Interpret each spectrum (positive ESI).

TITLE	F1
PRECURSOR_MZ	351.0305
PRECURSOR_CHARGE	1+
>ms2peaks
140.0147 = 65 / 141.0205 = 34 / 166.0303 = 11 / 175.9344 = 8 / 182.0277 = 36 = C8H8NO2S+ loss of C3H7NO5S / 189.0358 = 6 = C11H9OS+ loss of H6N2O6S / 208.0431 = 21 = C10H10NO2S+ loss of CH5NO5S / 209.0621 = 10 / 215.0112 = 8 = C7H7N2O4S+ loss of C4H8O3S / 271.0734 = 100 = C11H15N2O4S+ loss of SO3 /
272.0702 = 15 / 305.9901 = 6 / 329.9736 = 12 / 347.1947 = 7
$$$$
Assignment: Likely formula C11H14N2O7S2 ([M+H]+, ion C11H15N2O7S2+). Likely class: Carboxylic acids and derivatives. RT = 0.8 min.
Possible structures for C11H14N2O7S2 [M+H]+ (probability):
  CC(=O)Nc1ccc(OS(=O)(=O)O)c(SCC(N)C(=O)O)c1 (in silico) (20%)
  other (80%)

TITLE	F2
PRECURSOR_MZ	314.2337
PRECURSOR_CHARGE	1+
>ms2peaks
85.0283 = 70 = C4H5O2+ / 107.0889 = 6 / 153.1237 = 8 / 171.1398 = 5 / 181.0941 = 5 / 197.0750 = 5 / 211.0853 = 6 / 228.0645 = 5 / 251.1166 = 5 / 253.1404 = 6 /
255.1617 = 23 / 279.1109 = 6 / 312.2140 = 6 / 314.2327 = 100 = precursor
$$$$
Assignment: Ion formula C17H32NO4+; adduct and structure open. Likely class: Fatty Acyls. RT = 4.2 min

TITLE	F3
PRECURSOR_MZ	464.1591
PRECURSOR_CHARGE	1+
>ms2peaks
115.0495 = 13 = C4H7N2O2+ / 128.0520 = 16 = C6H10NS+ / 132.0444 = 4 / 132.0812 = 9 = C9H10N+ / 147.0909 = 7 = C9H11N2+ / 174.0574 = 29 = C7H12NO2S+ / 175.0854 = 4 / 218.0918 = 8 = C11H12N3O2+ / 304.1103 = 9 = C15H18N3O2S+ loss of C5H8N2O4 / 307.1107 = 5 = C15H19N2O3S+ loss of C5H7N3O3 /
350.1162 = 100 = C16H20N3O4S+ loss of C4H6N2O2 / 351.1197 = 20 / 352.1152 = 6 / 464.1596 = 26 = precursor
$$$$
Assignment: Likely formula C20H25N5O6S ([M+H]+, ion C20H26N5O6S+). Likely class: Carboxylic acids and derivatives. RT = 3.1 min.
Possible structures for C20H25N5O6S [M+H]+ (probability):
  CC1(C)SC(CNC(=O)C(NC(=O)N2CCNC(=O)C2=O)c2ccccc2)NC1C(=O)O (in silico) (19%)
  other (81%)

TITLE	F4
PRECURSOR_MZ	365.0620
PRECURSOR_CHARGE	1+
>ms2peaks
140.0157 = 100 = C6H6NOS+ / 141.0229 = 34 / 142.0139 = 4 / 142.0280 = 4 / 165.0239 = 9 / 166.0291 = 2 / 182.0262 = 15 = C8H8NO2S+ loss of C8H9NO2S / 183.0322 = 7 / 184.0418 = 12 = C8H10NO2S+ loss of C8H7NO2S / 305.0421 = 3 /
323.0516 = 38 = C14H15N2O3S2+ loss of C2H2O / 324.0516 = 5 / 347.0514 = 16 = C16H15N2O3S2+ loss of H2O / 365.0622 = 46 = precursor
$$$$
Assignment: Likely formula C16H16N2O4S2 ([M+H]+, ion C16H17N2O4S2+). Likely class: Benzene and substituted derivatives. RT = 3.3 min.
Possible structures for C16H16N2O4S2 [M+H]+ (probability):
  CC(=O)Nc1ccc(O)c(SSc2cc(NC(C)=O)ccc2O)c1 (30%)
  CC(=O)Nc1ccc(SSc2ccc(NC(C)=O)c(O)c2)cc1O (in silico) (7%)
  other (63%)

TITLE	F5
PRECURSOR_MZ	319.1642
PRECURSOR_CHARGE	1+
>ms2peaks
134.0585 = 11 / 148.0746 = 71 = C9H10NO+ loss of C8H13NO3 / 149.0794 = 14 / 166.0853 = 100 = C9H12NO2+ loss of C8H11NO2 / 167.0884 = 7 / 176.0696 = 6 = C10H10NO2+ loss of C7H13NO2 / 194.0805 = 73 = C10H12NO3+ loss of C7H11NO / 195.0856 = 6 / 259.1444 = 9 = C15H19N2O2+ loss of C2H4O2 / 273.1592 = 31 = C16H21N2O2+ loss of CH2O2 /
291.1700 = 15 = C16H23N2O3+ loss of CO / 301.1533 = 46 = C17H21N2O3+ loss of H2O / 302.1563 = 11 / 319.1640 = 47 = precursor
$$$$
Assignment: Likely formula C17H22N2O4 ([M+H]+, ion C17H23N2O4+). RT = 3.5 min

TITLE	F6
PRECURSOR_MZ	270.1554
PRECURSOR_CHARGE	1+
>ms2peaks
120.0801 = 2 / 137.0451 = 3 / 141.0654 = 6 = C6H9N2O2+ loss of C5H11N3O / 142.0693 = 2 / 165.1018 = 6 = C9H13N2O+ loss of C2H7N3O2 / 183.1107 = 5 / 210.1219 = 3 / 211.1064 = 78 = C10H15N2O3+ loss of CH5N3 / 212.1105 = 10 / 270.1551 = 100 = precursor
$$$$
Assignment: Likely formula C11H19N5O3 ([M+H]+, ion C11H20N5O3+). RT = 0.5 min.
Possible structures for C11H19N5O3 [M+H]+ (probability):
  N=C(N)NCCCC1NC(=O)C2CC(O)CN2C1=O (in silico) (15%)
  NC(N)=NCCCC1NC2CCC(C(=O)O)N2C1=O (in silico) (3%)
  other (82%)

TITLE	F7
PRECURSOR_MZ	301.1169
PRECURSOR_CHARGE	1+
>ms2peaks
108.0440 = 4 = C6H6NO+ loss of C10H11NO3 / 172.0758 = 13 = C11H10NO+ loss of C5H7NO3 / 183.0447 = 6 = C12H7O2+ loss of C4H10N2O2 / 199.0610 = 4 / 200.0696 = 36 = C12H10NO2+ loss of C4H7NO2 / 201.0742 = 6 / 217.0943 = 22 / 224.0695 = 5 = C14H10NO2+ loss of C2H7NO2 / 241.0938 = 6 / 242.0827 = 5 /
259.1064 = 52 = C14H15N2O3+ loss of C2H2O / 260.1124 = 7 / 283.1073 = 19 = C16H15N2O3+ loss of H2O / 301.1183 = 100 = precursor
$$$$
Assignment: Likely formula C16H16N2O4 ([M+H]+, ion C16H17N2O4+). RT = 2.6 min.
Possible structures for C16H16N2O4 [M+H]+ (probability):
  CC(=O)Nc1ccc(O)c(-c2cc(NC(C)=O)ccc2O)c1 (50%)
  CC(=O)Nc1cc(-c2ccc(O)c(NC(C)=O)c2)ccc1O (10%)
  CC(=O)c1ccc(O)c(-c2cc(C(C)=O)c(N)c(N)c2O)c1 (4%)
  other (36%)

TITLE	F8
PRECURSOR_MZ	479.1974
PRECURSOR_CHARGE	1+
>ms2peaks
138.0911 = 3 = C8H12NO+ / 138.1271 = 8 = C9H16N+ / 162.1303 = 2 = C8H20NS+ / 180.1377 = 40 = C11H18NO+ / 181.1417 = 6 / 353.2094 = 2 / 389.1835 = 5 = C18H30ClN2O5+ loss of C3H6OS / 391.1769 = 2 = C21H28ClN2O3+ loss of H8O3S / 431.1941 = 12 = C20H32ClN2O6+ loss of CH4S / 432.1959 = 2 /
433.1919 = 4 = C20H34ClN2O4S+ loss of CH2O2 / 437.1857 = 3 = C19H34ClN2O5S+ loss of C2H2O / 443.2252 = 2 / 479.1981 = 100 = precursor
$$$$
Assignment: Likely formula C21H35ClN2O6S ([M+H]+, ion C21H36ClN2O6S+). Likely class: Carboxylic acids and derivatives. RT = 3.8 min.
Possible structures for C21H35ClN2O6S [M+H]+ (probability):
  C=CCC1CCOC2C(CNC2C(=O)NC(C(C)Cl)C2OC(SC)C(O)C(O)C2O)C1 (11%)
  other (89%)

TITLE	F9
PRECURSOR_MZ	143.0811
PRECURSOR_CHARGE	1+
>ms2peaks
97.0386 = 2 = C4H5N2O+ loss of C2H6O / 97.9686 = 2 / 113.9605 = 5 / 115.0489 = 20 = C4H7N2O2+ loss of C2H4 / 115.0902 = 3 / 116.0260 = 3 / 119.0217 = 2 / 131.9716 = 3 / 133.0281 = 2 / 136.9463 = 2 /
143.0805 = 100 = precursor
$$$$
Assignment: Likely formula C6H10N2O2 ([M+H]+, ion C6H11N2O2+). RT = 0.5 min.
Possible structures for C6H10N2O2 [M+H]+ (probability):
  1-ethylpiperazine-2,3-dione, CCN1CCNC(=O)C1=O (13%)
  other (87%)

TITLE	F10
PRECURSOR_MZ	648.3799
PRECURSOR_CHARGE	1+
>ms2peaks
87.0436 = 8 = C4H7O2+ / 89.0595 = 24 = C4H9O2+ / 99.0430 = 4 = C5H7O2+ / 111.0426 = 5 / 133.0851 = 33 = C6H13O3+ / 155.0686 = 9 / 173.0815 = 4 = C8H13O4+ / 177.1111 = 10 = C8H17O4+ / 287.1473 = 3 = C14H23O6+ / 331.1725 = 4 = C16H27O7+ /
631.3531 = 56 = C28H55O15+ loss of NH3 / 632.3569 = 20 / 633.3544 = 3 / 648.3793 = 100 = precursor
$$$$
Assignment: Likely formula C28H54O15 ([M+NH4]+, ion C28H58NO15+). RT = 3.1 min.
Possible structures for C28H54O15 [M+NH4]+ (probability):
  OCCOCCOCCOCCOCCOCCOC1COC2C(OCCOCCOCCOCCOCCO)COC12 (in silico) (8%)
  O=C(O)CCCCC(=O)OCCOCCOCCOCCOCCOCCOCCOCCOCCOCCOCCO (5%)
  other (87%)

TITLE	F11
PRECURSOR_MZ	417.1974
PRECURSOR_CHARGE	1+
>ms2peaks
86.0958 = 56 = C5H12N+ / 132.0647 = 100 = C5H10NO3+ / 140.0158 = 9 / 145.0611 = 9 = C5H9N2O3+ / 173.0540 = 16 / 182.0258 = 5 / 245.1495 = 8 = C11H21N2O4+ loss of C6H8N2O4 / 258.1444 = 34 = C11H20N3O4+ loss of C6H9NO4 / 286.1391 = 70 = C12H20N3O5+ loss of C5H9NO3 / 287.1416 = 12 /
363.0999 = 25 / 364.0999 = 5 / 399.1170 = 5 / 417.1983 = 31 = precursor
$$$$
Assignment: Likely formula C17H28N4O8 ([M+H]+, ion C17H29N4O8+). Likely class: Carboxylic acids and derivatives. RT = 2.2 min.
Possible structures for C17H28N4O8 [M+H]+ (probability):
  CCC(C)C(NC(=O)C(CC(=O)O)NC(=O)CN)C(=O)N1CC(O)CC1C(=O)O (in silico) (7%)
  CC(C)CC(NC(=O)CNC(=O)C(N)CC(=O)O)C(=O)N1CC(O)CC1C(=O)O (in silico) (7%)
  CCC(C)C(NC(=O)CNC(=O)C(N)CC(=O)O)C(=O)N1CC(O)CC1C(=O)O (in silico) (4%)
  other (82%)

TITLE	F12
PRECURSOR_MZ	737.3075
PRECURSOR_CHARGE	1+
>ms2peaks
250.1039 = 35 / 251.1037 = 11 / 292.1492 = 26 = C20H19FN+ / 380.1668 = 10 / 422.2143 = 18 / 440.2209 = 100 / 441.2267 = 18 / 466.2050 = 28 / 467.2085 = 14 / 575.2556 = 51 = C33H36FN2O6+ loss of C6H10O5 /
576.2562 = 25 / 628.2548 = 85 / 629.2563 = 26 / 737.3074 = 18 = precursor
$$$$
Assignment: Likely formula C39H45FN2O11 ([M+H]+, ion C39H46FN2O11+). Likely class: Pyrroles. RT = 4.6 min

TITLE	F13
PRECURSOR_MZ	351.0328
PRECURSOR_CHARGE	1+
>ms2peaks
127.0545 = 7 = C10H7+ / 140.0155 = 81 = C6H6NOS+ / 141.0170 = 7 / 147.0095 = 6 / 166.0303 = 17 / 182.0260 = 62 = C8H8NO2S+ loss of C3H7NO5S / 208.0416 = 32 = C10H10NO2S+ loss of CH5NO5S / 210.0376 = 8 / 216.9862 = 6 / 224.1806 = 7 /
225.0692 = 26 = C10H13N2O2S+ loss of CH2O5S / 225.1251 = 6 / 254.0510 = 20 / 271.0757 = 100 = C11H15N2O4S+ loss of SO3
$$$$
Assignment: Likely formula C11H14N2O7S2 ([M+H]+, ion C11H15N2O7S2+). Likely class: Carboxylic acids and derivatives. RT = 1.6 min.
Possible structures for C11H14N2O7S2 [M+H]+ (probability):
  CC(=O)Nc1ccc(OS(=O)(=O)O)c(SCC(N)C(=O)O)c1 (in silico) (20%)
  other (80%)

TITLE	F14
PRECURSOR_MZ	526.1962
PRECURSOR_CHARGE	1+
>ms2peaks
120.0793 = 20 / 121.0825 = 9 / 146.0279 = 26 / 221.1270 = 14 / 222.0847 = 13 / 240.0935 = 19 / 272.0792 = 9 / 361.1132 = 9 / 379.1292 = 20 / 490.1653 = 12 = C24H23FN8OS+• /
498.2078 = 15 / 508.1848 = 37 = C24H24F2N9S+ loss of H2O / 509.1908 = 15 / 526.1962 = 100 = precursor
$$$$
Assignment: Level 4: C24H25F2N9OS | [M+H]+. RT = 2.4 min

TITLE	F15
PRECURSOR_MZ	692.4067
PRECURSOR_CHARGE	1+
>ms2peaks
87.0438 = 4 = C4H7O2+ / 89.0588 = 10 = C4H9O2+ / 99.0430 = 2 = C5H7O2+ / 111.0432 = 2 = C6H7O2+ / 125.0570 = 2 / 129.0546 = 2 = C6H9O3+ / 133.0850 = 12 = C6H13O3+ / 155.0700 = 5 = C8H11O3+ / 177.1114 = 5 = C8H17O4+ / 217.1062 = 2 = C10H17O5+ /
675.3796 = 36 = C30H59O16+ loss of NH3 / 676.3858 = 14 / 677.3884 = 3 / 692.4077 = 100 = precursor
$$$$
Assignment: Likely formula C30H58O16 ([M+NH4]+, ion C30H62NO16+). RT = 3.2 min.
Possible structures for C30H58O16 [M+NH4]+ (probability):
  OCCOCCOCCOCCOCCOCCOC1COC2C(OCCOCCOCCOCCOCCOCCO)COC12 (in silico) (8%)
  O=C(O)CCCCC(=O)OCCOCCOCCOCCOCCOCCOCCOCCOCCOCCOCCOCCO (4%)
  O=C(CCCCC(=O)OCCOCCOCCOCCOCCOCCO)OCCOCCOCCOCCOCCOCCO (in silico) (3%)
  other (85%)

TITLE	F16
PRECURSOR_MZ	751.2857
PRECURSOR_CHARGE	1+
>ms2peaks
238.1051 = 6 / 250.1017 = 29 = C17H13FN+ / 276.1198 = 13 / 292.1487 = 19 = C20H19FN+ / 293.1519 = 8 / 380.1677 = 8 / 422.2124 = 9 / 440.2214 = 100 / 441.2274 = 28 / 466.2034 = 64 /
467.2025 = 28 / 575.2561 = 39 / 576.2575 = 17 / 751.2861 = 17 = precursor
$$$$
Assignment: Likely formula C39H43FN2O12 ([M+H]+, ion C39H44FN2O12+). Likely class: Pyrroles. RT = 4.3 min.
Possible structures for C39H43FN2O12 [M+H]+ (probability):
  CC(C)c1c(C(=O)Nc2ccc(OC3OC(C(=O)O)C(O)C(O)C3O)cc2)c(-c2ccccc2)c(-c2ccc(F)cc2)n1CCC(O)CC(O)CC(=O)O (in silico) (6%)
  CC(C)c1c(C(=O)Nc2ccccc2OC2OC(C(=O)O)C(O)C(O)C2O)c(-c2ccccc2)c(-c2ccc(F)cc2)n1CCC(O)CC(O)CC(=O)O (in silico) (6%)
  other (88%)

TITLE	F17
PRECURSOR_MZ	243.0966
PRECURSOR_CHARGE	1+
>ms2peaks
86.0594 = 25 = C4H8NO+ loss of C6H7NO4 / 87.0613 = 3 / 125.0035 = 7 / 126.0105 = 61 / 132.0665 = 5 / 141.0667 = 4 / 144.0218 = 8 / 197.0905 = 27 = C9H13N2O3+ loss of CH2O2 / 198.0313 = 3 / 198.0968 = 3 /
225.0867 = 100 = C10H13N2O4+ loss of H2O / 226.0890 = 10 / 227.0609 = 7 / 243.0978 = 53 = precursor
$$$$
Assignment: Likely formula C10H14N2O5 ([M+H]+, ion C10H15N2O5+). RT = 0.6 min.
Possible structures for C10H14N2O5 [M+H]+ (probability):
  O=C(O)CCC1NC(=O)C2CC(O)CN2C1=O (in silico) (21%)
  other (79%)

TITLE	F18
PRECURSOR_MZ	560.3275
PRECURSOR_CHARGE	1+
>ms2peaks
87.0426 = 8 / 89.0594 = 16 = C4H9O2+ / 99.0425 = 4 / 125.0578 = 4 / 129.0532 = 3 / 133.0855 = 20 = C6H13O3+ / 155.0685 = 7 / 177.1122 = 9 = C8H17O4+ / 305.1564 = 5 / 499.2725 = 4 /
543.2999 = 100 = C24H47O13+ loss of NH3 / 544.3041 = 29 / 545.3078 = 9 / 560.3275 = 92 = precursor
$$$$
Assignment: Likely formula C24H46O13 ([M+NH4]+, ion C24H50NO13+). RT = 2.9 min

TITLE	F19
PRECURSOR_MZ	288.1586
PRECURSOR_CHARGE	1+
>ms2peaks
112.0698 = 3 / 115.0549 = 4 = C9H7+ loss of C8H15NO3 / 137.0594 = 15 = C8H9O2+ loss of C9H13NO / 138.0623 = 3 / 143.0492 = 5 = C10H7O+ loss of C7H15NO2 / 152.1087 = 4 / 160.0507 = 6 = C10H8O2+• / 171.0416 = 6 / 175.0748 = 6 = C11H11O2+ loss of C6H11NO / 188.0408 = 4 /
203.0695 = 57 = C12H11O3+ loss of C5H11N / 204.0694 = 7 / 217.1208 = 3 = C14H17O2+ loss of C3H5NO / 288.1583 = 100 = precursor
$$$$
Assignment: Ion formula C17H22NO3+; adduct and structure open. RT = 4.4 min

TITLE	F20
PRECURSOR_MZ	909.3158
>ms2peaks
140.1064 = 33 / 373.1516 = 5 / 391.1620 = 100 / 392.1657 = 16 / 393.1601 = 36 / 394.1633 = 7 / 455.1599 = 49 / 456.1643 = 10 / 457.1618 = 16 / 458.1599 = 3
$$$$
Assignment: No confident match or formula. RT = 3.3 min

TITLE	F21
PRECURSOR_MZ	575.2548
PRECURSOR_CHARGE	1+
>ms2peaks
250.1015 = 32 = C17H13FN+ / 251.1074 = 7 / 276.1178 = 10 = C19H15FN+ / 277.1227 = 4 / 292.1491 = 15 = C20H19FN+ / 362.1532 = 5 / 380.1648 = 6 / 422.2114 = 9 / 440.2231 = 80 / 441.2254 = 19 /
442.2284 = 4 / 466.1990 = 11 / 573.2397 = 4 / 575.2560 = 100 = precursor
$$$$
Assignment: Formula C33H35FN2O6, ion [M+H]+. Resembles para-Hydroxyatorvastatin (CC(C)c1c(C(=O)Nc2ccc(O)cc2)c(-c2ccccc2)c(-c2ccc(F)cc2)n1CCC(O)CC(O)CC(=O)O) but not peak for peak; possibly an isomer. Alternative with the same formula: ortho-Hydroxyatorvastatin (CC(C)c1c(C(=O)Nc2ccccc2O)c(-c2ccccc2)c(-c2ccc(F)cc2)n1CCC(O)CC(O)CC(=O)O). RT = 4.6 min

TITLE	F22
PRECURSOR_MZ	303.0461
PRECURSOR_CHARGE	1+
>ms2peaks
132.0634 = 12 / 140.0158 = 66 = C6H6NOS+ loss of C5H9NO3S / 170.0268 = 66 = C7H8NO2S+ loss of C4H7NO2S / 171.9874 = 99 = C6H6NOS2+ loss of C5H9NO3 / 182.0261 = 13 = C8H8NO2S+ loss of C3H7NO2S / 184.0407 = 54 / 185.0459 = 10 / 212.0350 = 32 / 213.9986 = 72 = C8H8NO2S2+ loss of C3H7NO2 / 238.0558 = 10 /
257.0388 = 26 / 284.0563 = 11 / 301.0843 = 26 / 303.0454 = 100 = precursor
$$$$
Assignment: Likely formula C11H14N2O4S2 ([M+H]+, ion C11H15N2O4S2+). Likely class: Carboxylic acids and derivatives. RT = 2.1 min.
Possible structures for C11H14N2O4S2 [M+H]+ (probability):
  CC(=O)Nc1ccc(O)c(SSCC(N)C(=O)O)c1 (in silico) (19%)
  CC(=O)Nc1ccc(O)cc1SSCC(N)C(=O)O (in silico) (3%)
  other (78%)

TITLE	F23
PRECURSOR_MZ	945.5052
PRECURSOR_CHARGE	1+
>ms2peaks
195.1411 = 7 / 215.1789 = 7 = C16H23+ / 220.1065 = 6 / 221.1451 = 5 / 333.0844 = 5 = C10H21O10S+ / 339.2685 = 9 = C24H35O+ / 357.2779 = 100 = C24H37O2+ / 358.2795 = 30 / 359.2829 = 7 / 375.2883 = 14 = C24H39O3+ /
750.5818 = 5 / 767.5906 = 6 / 847.5291 = 13 / 849.5320 = 5
$$$$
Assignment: Ion formula C48H81O14S2+; adduct and structure open. Likely class: Steroids and steroid derivatives. RT = 4.5 min

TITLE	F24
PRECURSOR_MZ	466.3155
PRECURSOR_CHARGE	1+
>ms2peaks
143.0802 = 13 / 145.1011 = 11 / 210.1342 = 13 = C8H20NO5+ / 227.1414 = 17 = C16H19O+ / 319.2396 = 11 = C24H31+ loss of C2H13NO6 / 337.2503 = 33 = C24H33O+ loss of C2H11NO5 / 338.2553 = 10 / 375.1672 = 11 / 412.2850 = 100 = C26H38NO3+ loss of 3 H2O / 413.2867 = 38 /
430.2971 = 67 = C26H40NO4+ loss of 2 H2O / 431.3019 = 16 / 448.3076 = 18 = C26H42NO5+ loss of H2O / 466.3143 = 22 = precursor
$$$$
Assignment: C26H43NO6, [M+H]+: glycocholic acid or an isomer (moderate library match). CC(CCC(=O)NCC(=O)O)C1CCC2C3C(O)CC4CC(O)CCC4(C)C3CC(O)C12C. RT = 4.4 min

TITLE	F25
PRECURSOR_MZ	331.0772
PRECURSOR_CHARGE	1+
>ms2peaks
140.0158 = 5 = C6H6NOS+ loss of C7H13NO3S / 148.0412 = 10 / 171.9877 = 97 = C6H6NOS2+ loss of C7H13NO3 / 172.9903 = 7 / 173.9814 = 5 / 182.0251 = 3 / 213.9982 = 100 = C8H8NO2S2+ loss of C5H11NO2 / 215.0009 = 10 / 215.9956 = 7 / 270.0602 = 14 = C12H16NO2S2+ loss of CH3NO2 /
285.0722 = 12 = C12H17N2O2S2+ loss of CH2O2 / 296.0388 = 9 = C13H14NO3S2+ loss of H2O + NH3 / 314.0494 = 9 = C13H16NO4S2+ loss of NH3 / 331.0774 = 86 = precursor
$$$$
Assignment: Likely formula C13H18N2O4S2 ([M+H]+, ion C13H19N2O4S2+). Likely class: Carboxylic acids and derivatives. RT = 2.6 min

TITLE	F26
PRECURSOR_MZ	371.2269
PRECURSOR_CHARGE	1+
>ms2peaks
87.0429 = 4 = C4H7O2+ / 89.0590 = 92 = C4H9O2+ / 90.0625 = 4 / 131.0697 = 2 / 133.0850 = 100 = C6H13O3+ / 134.0891 = 5 / 177.1109 = 49 = C8H17O4+ loss of C8H18O5 / 178.1134 = 3 / 221.1388 = 11 = C10H21O5+ loss of C6H14O4 / 239.1478 = 3 /
265.1634 = 3 / 283.1740 = 9 = C12H27O7+ loss of C4H8O2 / 327.1999 = 9 = C14H31O8+ loss of C2H4O / 371.2265 = 95 = precursor
$$$$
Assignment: Best structure, with high confidence: Octaethylene glycol, OCCOCCOCCOCCOCCOCCOCCOCCO (C16H34O9, [M+H]+). Likely class: Organooxygen compounds. RT = 2.7 min.
Possible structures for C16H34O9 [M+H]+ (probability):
  Octaethylene glycol, OCCOCCOCCOCCOCCOCCOCCOCCO (91%)
  other (9%)

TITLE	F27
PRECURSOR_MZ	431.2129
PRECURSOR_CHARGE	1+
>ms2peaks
116.0692 = 37 / 126.0577 = 15 / 132.0649 = 39 = C5H10NO3+ / 171.0737 = 27 / 187.0710 = 20 = C7H11N2O4+ / 189.0886 = 32 = C10H11N3O+• / 199.0692 = 30 / 215.1362 = 22 / 217.0827 = 27 = C8H13N2O5+ / 298.1397 = 65 = C13H20N3O5+ loss of C5H11NO3 /
299.1399 = 15 = C17H19N2O3+ loss of CH12N2O5 / 300.1581 = 43 = C16H20N4O2+• / 316.1508 = 89 = C13H22N3O6+ loss of C5H9NO2 / 431.2130 = 100 = precursor
$$$$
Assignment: Likely formula C18H30N4O8 ([M+H]+, ion C18H31N4O8+). RT = 2.2 min

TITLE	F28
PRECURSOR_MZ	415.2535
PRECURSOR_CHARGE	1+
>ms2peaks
86.0949 = 26 / 116.0689 = 85 / 130.0504 = 13 = C5H8NO3+ / 169.0589 = 12 / 183.1101 = 33 / 187.0713 = 38 = C7H11N2O4+ / 201.1220 = 14 = C9H17N2O3+ / 215.1352 = 14 / 229.1543 = 13 = C11H21N2O3+ loss of C8H14N2O3 / 272.1619 = 24 /
282.1779 = 78 / 300.1559 = 55 / 300.1897 = 53 = C14H26N3O4+ loss of C5H9NO2 / 415.2513 = 100 = precursor
$$$$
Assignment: Likely formula C19H34N4O6 ([M+H]+, ion C19H35N4O6+). Likely class: Polypeptides. RT = 2.6 min

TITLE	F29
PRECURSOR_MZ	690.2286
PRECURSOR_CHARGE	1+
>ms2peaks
106.0638 = 19 / 200.0340 = 13 / 201.0649 = 25 = C11H9N2O2+ / 217.0634 = 22 / 220.1078 = 13 / 259.0706 = 20 / 264.0976 = 17 / 333.0899 = 88 / 334.0888 = 15 / 399.1435 = 14 /
508.1507 = 16 / 513.1816 = 13 / 532.1971 = 19 / 690.2292 = 100 = precursor
$$$$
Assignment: Formula C33H32FN7O9 ([M+H]+), rings plus double bonds: 21. No structure assigned. RT = 2.8 min

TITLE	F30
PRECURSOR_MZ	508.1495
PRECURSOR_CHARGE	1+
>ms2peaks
115.0496 = 27 = C4H7N2O2+ / 128.0520 = 15 = C6H10NS+ / 132.0435 = 14 = C8H6NO+ / 132.0798 = 10 = C9H10N+ / 160.0419 = 64 = C6H10NO2S+ / 174.0575 = 33 = C7H12NO2S+ / 218.0920 = 10 = C11H12N3O2+ / 235.0735 = 8 / 333.0896 = 21 = C16H17N2O4S+ loss of C5H9N3O4 / 350.1161 = 100 = C16H20N3O4S+ loss of C5H6N2O4 /
351.1196 = 22 / 394.1070 = 43 = C17H20N3O6S+ loss of C4H6N2O2 / 464.1603 = 13 = C20H26N5O6S+ loss of CO2 / 508.1498 = 25 = precursor
$$$$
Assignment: Likely formula C21H25N5O8S ([M+H]+, ion C21H26N5O8S+). RT = 3.0 min.
Possible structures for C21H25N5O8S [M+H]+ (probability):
  CC1(C)SC(C(NC(=O)C(NC(=O)N2CCNC(=O)C2=O)c2ccccc2)C(=O)O)NC1C(=O)O (in silico) (13%)
  other (87%)

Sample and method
Organism: Homo sapiens
Mass spectrometer: maXis
Study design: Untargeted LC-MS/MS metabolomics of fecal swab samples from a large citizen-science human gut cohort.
Material: feces
Clinical group: unhealthy (not otherwise specified)
Extract: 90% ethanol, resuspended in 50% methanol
Data set: AmericanGut3K dataset
Accession: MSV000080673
